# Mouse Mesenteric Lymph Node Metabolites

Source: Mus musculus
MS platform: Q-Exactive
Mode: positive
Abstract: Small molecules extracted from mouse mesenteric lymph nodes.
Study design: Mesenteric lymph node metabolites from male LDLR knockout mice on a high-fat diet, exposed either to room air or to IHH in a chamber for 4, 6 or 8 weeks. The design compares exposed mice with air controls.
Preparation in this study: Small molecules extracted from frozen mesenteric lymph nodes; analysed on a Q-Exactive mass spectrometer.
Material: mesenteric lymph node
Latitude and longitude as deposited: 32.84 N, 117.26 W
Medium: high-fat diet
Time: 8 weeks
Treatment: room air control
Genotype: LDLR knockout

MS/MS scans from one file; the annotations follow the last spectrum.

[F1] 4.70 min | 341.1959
71.0494 (169, C4H7O+), 83.0492 (138, C5H7O+), 101.0598 (172, C5H9O2+), 107.0492 (527, C7H7O+), 119.0704 (118, C5H11O3+), 149.0598 (490, C9H9O2+), 163.1117 (345, C11H15O+), 267.1223 (999, C14H19O5+), 268.1257 (184), 323.1848 (162, C18H27O5+)
[F2] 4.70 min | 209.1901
57.0704 (190, C4H9+), 83.0857 (276, C6H11+), 85.1013 (180, C6H13+), 95.0855 (467, C7H11+), 107.0856 (216, C8H11+), 109.1013 (212, C8H13+), 125.0963 (461, C8H13O+), 135.1170 (379, C10H15+), 153.1275 (891, C10H17O+), 209.1902 (999, C14H25O+ precursor)
[F3] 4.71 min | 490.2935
60.0812 (44, C3H10N+), 86.0965 (198, C5H12N+), 104.1070 (769, C5H14NO+), 105.1103 (44), 125.0000 (59, C2H6O4P+), 184.0736 (999, C5H15NO4P+), 185.0770 (64), 472.2834 (36), 490.2938 (84, C24H45NO7P+ precursor)
[F4] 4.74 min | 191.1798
69.0702 (74, C5H9+), 83.0857 (173, C6H11+), 93.0700 (113, C7H9+), 107.0856 (264, C8H11+), 119.0857 (123, C9H11+), 121.1014 (279, C9H13+), 135.1171 (999, C10H15+), 136.1204 (130), 149.1327 (91, C11H17+), 191.1797 (203, C14H23+ precursor)
[F5] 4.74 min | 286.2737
57.0698 (30), 70.0654 (23), 86.0601 (82, C4H8NO+), 88.0758 (29), 100.0757 (193, C5H10NO+), 106.0863 (27), 118.0863 (24), 268.2632 (999, C17H34NO+), 269.2665 (243), 286.2736 (337, C17H36NO2+ precursor)
[F6] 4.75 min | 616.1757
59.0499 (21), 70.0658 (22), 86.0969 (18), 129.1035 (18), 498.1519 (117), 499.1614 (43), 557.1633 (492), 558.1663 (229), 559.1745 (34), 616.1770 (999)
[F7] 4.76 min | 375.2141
235.0604 (10), 235.0940 (332, C11H16NaO4+), 236.0977 (49), 375.2144 (999, C20H32NaO5+ precursor)
[F8] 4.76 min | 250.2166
93.0700 (108, C7H9+), 107.0856 (148, C8H11+), 135.1171 (408, C10H15+), 138.0917 (242, C8H12NO+), 152.1434 (122, C10H18N+), 191.1795 (333, C14H23+), 208.2061 (999, C14H26N+), 209.1926 (95), 209.2128 (183), 250.2163 (295, C16H28NO+ precursor)

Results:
F1 (341.1959): C18H29O6+; most likely C18H28O6 as [M+H]+. No structure assigned. Class: Benzene and substituted derivatives.
Ranked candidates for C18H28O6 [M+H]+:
- 21% CC(C)(C)c1cc(CCC(=O)OCC(CO)(CO)CO)ccc1O (in silico)
- 79% none of these
F2 (209.1901): The ion is C14H25O+.
Ranked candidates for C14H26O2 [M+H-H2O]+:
- 30% 2,4,7,9-Tetramethyl-5-decyne-4,7-diol, CC(C)CC(C)(O)C#CC(C)(O)CC(C)C
- 70% none of these
F3 (490.2935): lysophosphatidylcholine; LPC 16:3; C24H44NO7P; [M+H]+. Double-bond position and branching are not determined.
F4 (191.1798): The ion is C14H23+.
F5 (286.2737): C17H36NO2+; most likely C17H35NO2 as [M+H]+. No structure assigned.
F6 (616.1757): No annotation.
F7 (375.2141): The ion is C20H32NaO5+.
F8 (250.2166): The ion is C16H28NO+.
